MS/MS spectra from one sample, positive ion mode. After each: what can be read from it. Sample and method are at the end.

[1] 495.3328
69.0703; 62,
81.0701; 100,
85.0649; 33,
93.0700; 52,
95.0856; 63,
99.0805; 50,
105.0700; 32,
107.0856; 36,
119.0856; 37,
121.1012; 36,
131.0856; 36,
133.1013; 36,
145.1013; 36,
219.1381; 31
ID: Composition C28H47O7+; not identified further. Estimated probability 0.99. Elutes at 4.4 min.
Assigned peaks: m/z 69.0703 C5H9+ | m/z 81.0701 C6H9+ | m/z 85.0649 C5H9O+ | m/z 93.0700 C7H9+ | m/z 95.0856 C7H11+ | m/z 99.0805 C6H11O+ | m/z 105.0700 C8H9+ | m/z 107.0856 C8H11+ | m/z 119.0856 C9H11+ | m/z 131.0856 C10H11+ | m/z 145.1013 C11H13+ | m/z 219.1381 C14H19O2+
Possible structures for C28H46O7 [M+H]+ (probability): Pladienolide A, CCC(O)C(C)C1OC1CC(C)C=CC=C(C)C1OC(=O)CC(O)CCC(C)(O)C(O)C=CC1C, p=0.10 | CCC(O)C(C)C1OC1CC(C)C=CC=CC1OC(=O)C(C)C(O)CCC(C)(O)C(O)C=CC1C, p=0.07 | CCC(O)C(C)C1OC1CC(C)(O)C=CC=C(C)C1OC(=O)CC(O)CCC(C)(O)CC=CC1C, p=0.04 | CCC(O)C(C)C1OC1CC(C)C=CC=C(C)C1OC(=O)CC(O)CCC(C)(O)CCC(=O)C1C, p=0.03 | not listed, p=0.76

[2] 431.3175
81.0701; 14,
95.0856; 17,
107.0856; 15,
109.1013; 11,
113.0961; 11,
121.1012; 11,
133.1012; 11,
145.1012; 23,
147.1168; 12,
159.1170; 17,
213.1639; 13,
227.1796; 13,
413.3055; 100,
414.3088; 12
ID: Composition C27H43O4+; not identified further. Class: Steroids and steroid derivatives. Estimated probability 1.00. Elutes at 4.5 min.
Assigned peaks: m/z 81.0701 C6H9+ | m/z 95.0856 C7H11+ | m/z 107.0856 C8H11+ | m/z 109.1013 C8H13+ | m/z 113.0961 C7H13O+ | m/z 145.1012 C11H13+ | m/z 147.1168 C11H15+ | m/z 159.1170 C12H15+ | m/z 213.1639 C16H21+ | m/z 227.1796 C17H23+ | m/z 413.3055 C27H41O3+

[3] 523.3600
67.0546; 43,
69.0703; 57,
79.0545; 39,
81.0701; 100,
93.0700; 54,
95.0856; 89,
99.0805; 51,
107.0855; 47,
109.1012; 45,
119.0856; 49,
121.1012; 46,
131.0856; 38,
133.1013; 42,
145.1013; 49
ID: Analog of Gymnemagenin (CC1(C)CC2C3=CCC4C5(C)CCC(O)C(C)(CO)C5CCC4(C)C3(C)CC(O)C2(CO)C(O)C1O); mass difference +15.9949, +O. (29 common, 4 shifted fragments) Ion C30H51O7+, neutral C30H50O7. The link is tentative. Elutes at 4.6 min.
Assigned peaks: m/z 67.0546 C5H7+ | m/z 69.0703 C5H9+ | m/z 79.0545 C6H7+ | m/z 81.0701 C6H9+ | m/z 93.0700 C7H9+ | m/z 95.0856 C7H11+ | m/z 107.0855 C8H11+ | m/z 109.1012 C8H13+ | m/z 119.0856 C9H11+ | m/z 131.0856 C10H11+ | m/z 145.1013 C11H13+

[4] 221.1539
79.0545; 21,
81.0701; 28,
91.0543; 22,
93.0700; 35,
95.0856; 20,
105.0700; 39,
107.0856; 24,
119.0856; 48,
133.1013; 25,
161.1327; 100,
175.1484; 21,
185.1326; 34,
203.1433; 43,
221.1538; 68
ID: Level 3: related to the [M+H-H2O]+ ion of Walleminone, C=C1CC(O)C(O)C(C)C(=O)CC2C1CC2(C)C, with -CH2 (-14.0157 Da). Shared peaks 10, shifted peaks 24. That gives C14H21O2+. The scaffold is a hypothesis. Elutes at 4.6 min.
Assigned peaks: m/z 79.0545 C6H7+ | m/z 81.0701 C6H9+ | m/z 91.0543 C7H7+ | m/z 93.0700 C7H9+ | m/z 95.0856 C7H11+ | m/z 105.0700 C8H9+ | m/z 107.0856 C8H11+ | m/z 119.0856 C9H11+ | m/z 161.1327 C12H17+ | m/z 175.1484 C13H19+ | m/z 185.1326 C14H17+ | m/z 203.1433 C14H19O+ | m/z 221.1538 C14H21O2+ (precursor)

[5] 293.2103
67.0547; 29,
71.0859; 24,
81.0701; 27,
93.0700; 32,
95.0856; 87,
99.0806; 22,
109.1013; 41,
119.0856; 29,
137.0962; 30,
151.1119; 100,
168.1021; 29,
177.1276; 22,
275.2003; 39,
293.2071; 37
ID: Composition C18H29O3+; not identified further. Class: Fatty Acyls. Estimated probability 1.00. Elutes at 4.7 min.
Assigned peaks: m/z 67.0547 C5H7+ | m/z 71.0859 C5H11+ | m/z 81.0701 C6H9+ | m/z 93.0700 C7H9+ | m/z 95.0856 C7H11+ | m/z 99.0806 C6H11O+ | m/z 109.1013 C8H13+ | m/z 119.0856 C9H11+ | m/z 137.0962 C9H13O+ | m/z 151.1119 C10H15O+ | m/z 177.1276 C12H17O+ | m/z 275.2003 C18H27O2+

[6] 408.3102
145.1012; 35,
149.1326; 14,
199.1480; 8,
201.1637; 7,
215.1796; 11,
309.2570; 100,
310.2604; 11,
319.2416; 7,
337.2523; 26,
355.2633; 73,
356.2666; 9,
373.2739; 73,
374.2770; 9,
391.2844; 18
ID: [M+NH4]+ of C24H38O4. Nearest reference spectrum 12-Ketolithocholic acid, CC(CCC(=O)O)C1CCC2C3CCC4CC(O)CCC4(C)C3CC(=O)C12C; the fit is partial, so an isomer is as likely. Elutes at 4.7 min.
Assigned peaks: m/z 145.1012 C11H13+ | m/z 149.1326 C11H17+ | m/z 199.1480 C15H19+ | m/z 201.1637 C15H21+ | m/z 215.1796 C16H23+ | m/z 309.2570 C23H33+ | m/z 337.2523 C24H33O+ | m/z 355.2633 C24H35O2+ | m/z 373.2739 C24H37O3+ | m/z 391.2844 C24H39O4+

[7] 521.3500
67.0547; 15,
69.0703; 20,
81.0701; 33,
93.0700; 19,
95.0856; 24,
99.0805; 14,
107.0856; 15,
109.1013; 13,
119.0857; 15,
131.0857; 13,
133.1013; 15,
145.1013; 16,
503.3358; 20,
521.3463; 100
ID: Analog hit: Ergosta-7,24(28)-dien-6-one, 2,3,14,20,22-pentahydroxy-, (2beta,3beta,5beta,22R)- | C=C(CC(O)C(C)(O)C1CCC2(O)C3=CC(=O)C4CC(O)C(O)CC4(C)C3CCC12C)C(C)C | [M+H]+ | delta +44.0262 | +C2H4O. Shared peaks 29, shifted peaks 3. So [M+H]+ of C30H48O7. The link is tentative. Elutes at 4.8 min.
Assigned peaks: m/z 67.0547 C5H7+ | m/z 69.0703 C5H9+ | m/z 81.0701 C6H9+ | m/z 93.0700 C7H9+ | m/z 95.0856 C7H11+ | m/z 99.0805 C6H11O+ | m/z 107.0856 C8H11+ | m/z 109.1013 C8H13+ | m/z 119.0857 C9H11+ | m/z 131.0857 C10H11+ | m/z 145.1013 C11H13+ | m/z 521.3463 C30H49O7+ (precursor)

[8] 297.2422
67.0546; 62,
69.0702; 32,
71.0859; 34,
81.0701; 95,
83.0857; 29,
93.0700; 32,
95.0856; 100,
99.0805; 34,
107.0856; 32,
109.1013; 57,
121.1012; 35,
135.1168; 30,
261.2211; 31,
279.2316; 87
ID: Composition C18H33O3+; not identified further. Estimated probability 1.00. Elutes at 4.8 min.
Assigned peaks: m/z 67.0546 C5H7+ | m/z 69.0702 C5H9+ | m/z 71.0859 C5H11+ | m/z 81.0701 C6H9+ | m/z 83.0857 C6H11+ | m/z 93.0700 C7H9+ | m/z 95.0856 C7H11+ | m/z 99.0805 C6H11O+ | m/z 107.0856 C8H11+ | m/z 109.1013 C8H13+ | m/z 261.2211 C18H29O+ | m/z 279.2316 C18H31O2+

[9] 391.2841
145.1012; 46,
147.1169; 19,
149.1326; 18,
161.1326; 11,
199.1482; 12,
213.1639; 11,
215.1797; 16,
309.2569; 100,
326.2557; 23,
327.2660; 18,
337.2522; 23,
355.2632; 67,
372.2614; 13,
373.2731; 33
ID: [M+H]+, C24H38O4, O=C1CC2C(CCC3CC(O)CCC32C)C2CCC(C(C)CCC(=O)O)C12C, 12-Ketolithocholic acid [level 2]. Elutes at 4.8 min.
Assigned peaks: m/z 145.1012 C11H13+ | m/z 147.1169 C11H15+ | m/z 149.1326 C11H17+ | m/z 161.1326 C12H17+ | m/z 199.1482 C15H19+ | m/z 213.1639 C16H21+ | m/z 215.1797 C16H23+ | m/z 309.2569 C23H33+ | m/z 337.2522 C24H33O+ | m/z 355.2632 C24H35O2+ | m/z 373.2731 C24H37O3+

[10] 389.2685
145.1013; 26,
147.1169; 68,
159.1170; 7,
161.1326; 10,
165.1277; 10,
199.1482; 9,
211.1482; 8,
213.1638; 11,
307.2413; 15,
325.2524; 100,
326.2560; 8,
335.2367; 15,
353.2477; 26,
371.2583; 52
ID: Composition C24H37O4+; not identified further. Estimated probability 1.00. Elutes at 4.8 min.
Assigned peaks: m/z 145.1013 C11H13+ | m/z 147.1169 C11H15+ | m/z 159.1170 C12H15+ | m/z 161.1326 C12H17+ | m/z 165.1277 C11H17O+ | m/z 199.1482 C15H19+ | m/z 211.1482 C16H19+ | m/z 213.1638 C16H21+ | m/z 307.2413 C23H31+ | m/z 325.2524 C23H33O+ | m/z 335.2367 C24H31O+ | m/z 353.2477 C24H33O2+ | m/z 371.2583 C24H35O3+

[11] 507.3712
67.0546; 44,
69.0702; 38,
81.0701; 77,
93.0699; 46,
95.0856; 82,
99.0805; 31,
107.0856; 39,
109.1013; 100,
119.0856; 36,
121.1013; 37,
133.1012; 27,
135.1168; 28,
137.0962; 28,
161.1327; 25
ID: Composition C30H51O6+; not identified further. Estimated probability 1.00. Elutes at 4.9 min.
Assigned peaks: m/z 67.0546 C5H7+ | m/z 69.0702 C5H9+ | m/z 81.0701 C6H9+ | m/z 93.0699 C7H9+ | m/z 95.0856 C7H11+ | m/z 99.0805 C6H11O+ | m/z 107.0856 C8H11+ | m/z 109.1013 C8H13+ | m/z 119.0856 C9H11+ | m/z 137.0962 C9H13O+ | m/z 161.1327 C12H17+

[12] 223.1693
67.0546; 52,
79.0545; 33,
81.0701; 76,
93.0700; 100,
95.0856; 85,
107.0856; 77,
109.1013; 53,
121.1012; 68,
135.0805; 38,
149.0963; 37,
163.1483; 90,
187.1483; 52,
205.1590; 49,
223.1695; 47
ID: Composition C14H23O2+; not identified further. Estimated probability 1.00. Elutes at 4.9 min.
Assigned peaks: m/z 67.0546 C5H7+ | m/z 79.0545 C6H7+ | m/z 81.0701 C6H9+ | m/z 93.0700 C7H9+ | m/z 95.0856 C7H11+ | m/z 107.0856 C8H11+ | m/z 109.1013 C8H13+ | m/z 135.0805 C9H11O+ | m/z 149.0963 C10H13O+ | m/z 163.1483 C12H19+ | m/z 187.1483 C14H19+ | m/z 205.1590 C14H21O+ | m/z 223.1695 C14H23O2+ (precursor)

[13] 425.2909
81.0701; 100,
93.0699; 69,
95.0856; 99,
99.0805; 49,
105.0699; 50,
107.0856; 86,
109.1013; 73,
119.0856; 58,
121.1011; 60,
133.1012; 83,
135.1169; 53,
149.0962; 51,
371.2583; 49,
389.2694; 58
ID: Ion C24H41O6+, likely [M+H]+ of C24H40O6; structure open. Estimated probability 0.76. Elutes at 4.9 min.
Assigned peaks: m/z 81.0701 C6H9+ | m/z 93.0699 C7H9+ | m/z 95.0856 C7H11+ | m/z 99.0805 C6H11O+ | m/z 105.0699 C8H9+ | m/z 107.0856 C8H11+ | m/z 109.1013 C8H13+ | m/z 119.0856 C9H11+ | m/z 149.0962 C10H13O+ | m/z 371.2583 C24H35O3+ | m/z 389.2694 C24H37O4+
Possible structures for C24H40O6 [M+H]+ (probability): muqubilone, CC(=O)CCCC(C)(C)C(=O)CCC(C)=CCCC1(C)CCC(C(C)C(=O)O)OO1, p=0.23 | CCC1C(CCCCCCC2(C)CC(C)(CC(=O)O)OO2)C2C(O)C(O)C=C(C)C12, p=0.04 | not listed, p=0.73

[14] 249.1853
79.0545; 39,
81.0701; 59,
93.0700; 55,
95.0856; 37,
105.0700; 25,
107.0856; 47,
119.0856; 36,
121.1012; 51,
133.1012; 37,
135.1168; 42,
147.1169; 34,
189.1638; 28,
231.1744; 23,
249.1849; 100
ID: Composition C16H25O2+; not identified further. Estimated probability 1.00. Elutes at 4.9 min.
Assigned peaks: m/z 79.0545 C6H7+ | m/z 81.0701 C6H9+ | m/z 93.0700 C7H9+ | m/z 95.0856 C7H11+ | m/z 105.0700 C8H9+ | m/z 107.0856 C8H11+ | m/z 119.0856 C9H11+ | m/z 147.1169 C11H15+ | m/z 189.1638 C14H21+ | m/z 231.1744 C16H23O+ | m/z 249.1849 C16H25O2+ (precursor)

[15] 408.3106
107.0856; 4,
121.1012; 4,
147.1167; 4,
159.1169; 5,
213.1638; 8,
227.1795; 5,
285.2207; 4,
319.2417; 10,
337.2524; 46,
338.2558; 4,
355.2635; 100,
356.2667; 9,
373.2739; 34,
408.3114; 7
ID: Composition C24H42NO4+; not identified further. Estimated probability 1.00. Elutes at 5.0 min.
Assigned peaks: m/z 107.0856 C8H11+ | m/z 159.1169 C12H15+ | m/z 213.1638 C16H21+ | m/z 319.2417 C24H31+ | m/z 337.2524 C24H33O+ | m/z 355.2635 C24H35O2+ | m/z 373.2739 C24H37O3+ | m/z 408.3114 C24H42NO4+ (precursor)

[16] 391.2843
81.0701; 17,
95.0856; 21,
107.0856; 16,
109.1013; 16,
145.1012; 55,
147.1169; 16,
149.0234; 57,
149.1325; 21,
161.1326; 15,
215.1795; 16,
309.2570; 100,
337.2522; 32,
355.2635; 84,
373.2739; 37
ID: Neutral formula C24H38O4 ([M+H]+); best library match 12-Ketolithocholic acid, SMILES CC(CCC(=O)O)C1CCC2C3CCC4CC(O)CCC4(C)C3CC(=O)C12C. Elutes at 5.0 min.
Assigned peaks: m/z 81.0701 C6H9+ | m/z 95.0856 C7H11+ | m/z 107.0856 C8H11+ | m/z 109.1013 C8H13+ | m/z 145.1012 C11H13+ | m/z 147.1169 C11H15+ | m/z 149.1325 C11H17+ | m/z 161.1326 C12H17+ | m/z 215.1795 C16H23+ | m/z 309.2570 C23H33+ | m/z 337.2522 C24H33O+ | m/z 355.2635 C24H35O2+ | m/z 373.2739 C24H37O3+

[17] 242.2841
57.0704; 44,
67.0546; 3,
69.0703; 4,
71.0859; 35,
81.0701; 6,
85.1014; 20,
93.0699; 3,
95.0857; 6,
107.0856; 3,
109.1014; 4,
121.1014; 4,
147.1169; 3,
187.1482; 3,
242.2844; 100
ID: Composition C16H36N+; not identified further. Class: Organonitrogen compounds. Estimated probability 1.00. Elutes at 5.0 min.
Assigned peaks: m/z 57.0704 C4H9+ | m/z 69.0703 C5H9+ | m/z 71.0859 C5H11+ | m/z 85.1014 C6H13+ | m/z 242.2844 C16H36N+ (precursor)

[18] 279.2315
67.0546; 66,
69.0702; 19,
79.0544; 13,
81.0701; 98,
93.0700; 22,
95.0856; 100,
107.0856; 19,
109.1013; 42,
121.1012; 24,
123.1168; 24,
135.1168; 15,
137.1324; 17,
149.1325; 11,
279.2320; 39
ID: Composition C18H31O2+; not identified further. Estimated probability 1.00. Elutes at 5.0 min.
Assigned peaks: m/z 67.0546 C5H7+ | m/z 69.0702 C5H9+ | m/z 79.0544 C6H7+ | m/z 81.0701 C6H9+ | m/z 93.0700 C7H9+ | m/z 95.0856 C7H11+ | m/z 107.0856 C8H11+ | m/z 109.1013 C8H13+ | m/z 123.1168 C9H15+ | m/z 137.1324 C10H17+ | m/z 149.1325 C11H17+ | m/z 279.2320 C18H31O2+ (precursor)

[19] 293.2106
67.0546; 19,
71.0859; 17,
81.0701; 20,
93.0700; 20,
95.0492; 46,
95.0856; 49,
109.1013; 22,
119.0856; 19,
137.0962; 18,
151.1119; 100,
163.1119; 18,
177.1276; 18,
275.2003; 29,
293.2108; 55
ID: Composition C18H29O3+; not identified further. Estimated probability 1.00. Elutes at 5.1 min.
Assigned peaks: m/z 67.0546 C5H7+ | m/z 71.0859 C5H11+ | m/z 81.0701 C6H9+ | m/z 93.0700 C7H9+ | m/z 95.0492 C6H7O+ | m/z 95.0856 C7H11+ | m/z 109.1013 C8H13+ | m/z 119.0856 C9H11+ | m/z 137.0962 C9H13O+ | m/z 151.1119 C10H15O+ | m/z 163.1119 C11H15O+ | m/z 177.1276 C12H17O+ | m/z 275.2003 C18H27O2+ | m/z 293.2108 C18H29O3+ (precursor)

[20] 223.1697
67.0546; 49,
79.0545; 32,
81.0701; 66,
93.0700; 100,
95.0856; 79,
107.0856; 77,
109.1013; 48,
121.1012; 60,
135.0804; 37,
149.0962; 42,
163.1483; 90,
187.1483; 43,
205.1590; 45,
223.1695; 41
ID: Composition C14H23O2+; not identified further. Estimated probability 1.00. Elutes at 5.1 min.
Assigned peaks: m/z 67.0546 C5H7+ | m/z 79.0545 C6H7+ | m/z 81.0701 C6H9+ | m/z 93.0700 C7H9+ | m/z 95.0856 C7H11+ | m/z 107.0856 C8H11+ | m/z 109.1013 C8H13+ | m/z 135.0804 C9H11O+ | m/z 149.0962 C10H13O+ | m/z 163.1483 C12H19+ | m/z 187.1483 C14H19+ | m/z 205.1590 C14H21O+ | m/z 223.1695 C14H23O2+ (precursor)

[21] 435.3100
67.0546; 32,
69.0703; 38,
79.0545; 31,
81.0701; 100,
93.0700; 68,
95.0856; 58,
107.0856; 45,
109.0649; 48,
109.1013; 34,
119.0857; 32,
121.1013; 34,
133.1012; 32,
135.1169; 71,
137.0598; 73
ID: Level 4: C26H43O5+. Elutes at 5.1 min.
Assigned peaks: m/z 67.0546 C5H7+ | m/z 69.0703 C5H9+ | m/z 79.0545 C6H7+ | m/z 81.0701 C6H9+ | m/z 93.0700 C7H9+ | m/z 95.0856 C7H11+ | m/z 107.0856 C8H11+ | m/z 109.0649 C7H9O+ | m/z 109.1013 C8H13+ | m/z 119.0857 C9H11+ | m/z 137.0598 C8H9O2+

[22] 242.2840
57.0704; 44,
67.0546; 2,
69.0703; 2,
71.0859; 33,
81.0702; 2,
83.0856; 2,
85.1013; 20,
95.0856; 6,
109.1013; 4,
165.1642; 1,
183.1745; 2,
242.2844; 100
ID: Composition C16H36N+; not identified further. Estimated probability 1.00. Elutes at 5.2 min.
Assigned peaks: m/z 57.0704 C4H9+ | m/z 69.0703 C5H9+ | m/z 71.0859 C5H11+ | m/z 83.0856 C6H11+ | m/z 85.1013 C6H13+ | m/z 242.2844 C16H36N+ (precursor)

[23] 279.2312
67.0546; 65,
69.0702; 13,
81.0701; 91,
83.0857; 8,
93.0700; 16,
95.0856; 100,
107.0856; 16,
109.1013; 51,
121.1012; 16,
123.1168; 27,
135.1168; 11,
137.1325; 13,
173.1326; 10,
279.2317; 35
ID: Composition C18H31O2+; not identified further. Estimated probability 1.00. Elutes at 5.2 min.
Assigned peaks: m/z 67.0546 C5H7+ | m/z 69.0702 C5H9+ | m/z 81.0701 C6H9+ | m/z 83.0857 C6H11+ | m/z 93.0700 C7H9+ | m/z 95.0856 C7H11+ | m/z 107.0856 C8H11+ | m/z 109.1013 C8H13+ | m/z 123.1168 C9H15+ | m/z 137.1325 C10H17+ | m/z 279.2317 C18H31O2+ (precursor)

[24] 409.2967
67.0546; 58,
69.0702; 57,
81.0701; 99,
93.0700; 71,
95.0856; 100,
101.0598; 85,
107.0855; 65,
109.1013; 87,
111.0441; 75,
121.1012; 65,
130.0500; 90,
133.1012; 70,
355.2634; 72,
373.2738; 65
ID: Composition C24H41O5+; not identified further. Estimated probability 0.99. Elutes at 5.2 min.
Assigned peaks: m/z 67.0546 C5H7+ | m/z 69.0702 C5H9+ | m/z 81.0701 C6H9+ | m/z 93.0700 C7H9+ | m/z 95.0856 C7H11+ | m/z 101.0598 C5H9O2+ | m/z 107.0855 C8H11+ | m/z 109.1013 C8H13+ | m/z 111.0441 C6H7O2+ | m/z 355.2634 C24H35O2+ | m/z 373.2738 C24H37O3+

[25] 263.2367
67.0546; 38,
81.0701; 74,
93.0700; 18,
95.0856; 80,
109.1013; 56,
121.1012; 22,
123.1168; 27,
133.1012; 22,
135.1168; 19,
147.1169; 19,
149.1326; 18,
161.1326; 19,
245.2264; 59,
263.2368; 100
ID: Composition C18H31O+; not identified further. Class: Fatty Acyls. Estimated probability 1.00. Elutes at 5.3 min.
Assigned peaks: m/z 67.0546 C5H7+ | m/z 81.0701 C6H9+ | m/z 93.0700 C7H9+ | m/z 95.0856 C7H11+ | m/z 109.1013 C8H13+ | m/z 123.1168 C9H15+ | m/z 147.1169 C11H15+ | m/z 149.1326 C11H17+ | m/z 161.1326 C12H17+ | m/z 245.2264 C18H29+ | m/z 263.2368 C18H31O+ (precursor)

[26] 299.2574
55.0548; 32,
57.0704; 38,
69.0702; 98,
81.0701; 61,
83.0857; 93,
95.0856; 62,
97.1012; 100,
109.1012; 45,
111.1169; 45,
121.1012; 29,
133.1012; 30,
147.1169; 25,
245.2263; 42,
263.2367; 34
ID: Composition C18H35O3+; not identified further. Estimated probability 1.00. Elutes at 5.3 min.
Assigned peaks: m/z 55.0548 C4H7+ | m/z 57.0704 C4H9+ | m/z 69.0702 C5H9+ | m/z 81.0701 C6H9+ | m/z 83.0857 C6H11+ | m/z 95.0856 C7H11+ | m/z 97.1012 C7H13+ | m/z 109.1012 C8H13+ | m/z 111.1169 C8H15+ | m/z 147.1169 C11H15+ | m/z 245.2263 C18H29+ | m/z 263.2367 C18H31O+

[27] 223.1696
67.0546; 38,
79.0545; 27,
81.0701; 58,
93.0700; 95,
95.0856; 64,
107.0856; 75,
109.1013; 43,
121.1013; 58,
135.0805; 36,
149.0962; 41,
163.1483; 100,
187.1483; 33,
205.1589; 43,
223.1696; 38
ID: Composition C14H23O2+; not identified further. Estimated probability 1.00. Elutes at 5.3 min.
Assigned peaks: m/z 67.0546 C5H7+ | m/z 79.0545 C6H7+ | m/z 81.0701 C6H9+ | m/z 93.0700 C7H9+ | m/z 95.0856 C7H11+ | m/z 107.0856 C8H11+ | m/z 109.1013 C8H13+ | m/z 135.0805 C9H11O+ | m/z 149.0962 C10H13O+ | m/z 163.1483 C12H19+ | m/z 187.1483 C14H19+ | m/z 205.1589 C14H21O+ | m/z 223.1696 C14H23O2+ (precursor)

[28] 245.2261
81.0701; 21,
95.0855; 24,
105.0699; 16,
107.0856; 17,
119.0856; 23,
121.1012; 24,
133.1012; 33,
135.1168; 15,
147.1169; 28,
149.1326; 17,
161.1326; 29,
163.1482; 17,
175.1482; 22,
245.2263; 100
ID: Composition C18H29+; not identified further. Estimated probability 1.00. Elutes at 5.3 min.
Assigned peaks: m/z 81.0701 C6H9+ | m/z 95.0855 C7H11+ | m/z 105.0699 C8H9+ | m/z 107.0856 C8H11+ | m/z 119.0856 C9H11+ | m/z 147.1169 C11H15+ | m/z 149.1326 C11H17+ | m/z 161.1326 C12H17+ | m/z 163.1482 C12H19+ | m/z 175.1482 C13H19+ | m/z 245.2263 C18H29+ (precursor)

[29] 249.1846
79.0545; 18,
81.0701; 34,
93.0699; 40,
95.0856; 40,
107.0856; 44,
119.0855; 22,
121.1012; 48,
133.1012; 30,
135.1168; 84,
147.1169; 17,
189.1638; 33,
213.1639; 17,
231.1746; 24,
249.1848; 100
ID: Composition C16H25O2+; not identified further. Estimated probability 1.00. Elutes at 5.4 min.
Assigned peaks: m/z 79.0545 C6H7+ | m/z 81.0701 C6H9+ | m/z 93.0699 C7H9+ | m/z 95.0856 C7H11+ | m/z 107.0856 C8H11+ | m/z 119.0855 C9H11+ | m/z 147.1169 C11H15+ | m/z 189.1638 C14H21+ | m/z 213.1639 C16H21+ | m/z 231.1746 C16H23O+ | m/z 249.1848 C16H25O2+ (precursor)

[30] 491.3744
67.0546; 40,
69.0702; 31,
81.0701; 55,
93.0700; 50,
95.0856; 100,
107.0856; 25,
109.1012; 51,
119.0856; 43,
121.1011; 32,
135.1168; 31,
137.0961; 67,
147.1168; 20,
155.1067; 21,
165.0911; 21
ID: Level 3: related to the [M+H]+ ion of Panaxatriol, CC1(C)CCCC(C)(C2CCC3(C)C2C(O)CC2C4(C)CCC(O)C(C)(C)C4C(O)CC23C)O1, with +O -H2 (+13.9793 Da). 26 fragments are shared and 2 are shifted. Formula C30H50O5, [M+H]+. The formula is firmer than the structure. Elutes at 5.4 min.
Assigned peaks: m/z 67.0546 C5H7+ | m/z 69.0702 C5H9+ | m/z 81.0701 C6H9+ | m/z 93.0700 C7H9+ | m/z 95.0856 C7H11+ | m/z 107.0856 C8H11+ | m/z 109.1012 C8H13+ | m/z 119.0856 C9H11+ | m/z 137.0961 C9H13O+ | m/z 147.1168 C11H15+ | m/z 165.0911 C10H13O2+

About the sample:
Sample origin: Homo sapiens
Acquired on: Q Exactive
Sample metadata: material: feces; clinical group: healthy; method: C18 positive ESI, Q Exactive; extract: ethanol-water (9:1)
Data set: Amerindians UrbanizationGradient
Tags: feces, urine, skin, urban
MassIVE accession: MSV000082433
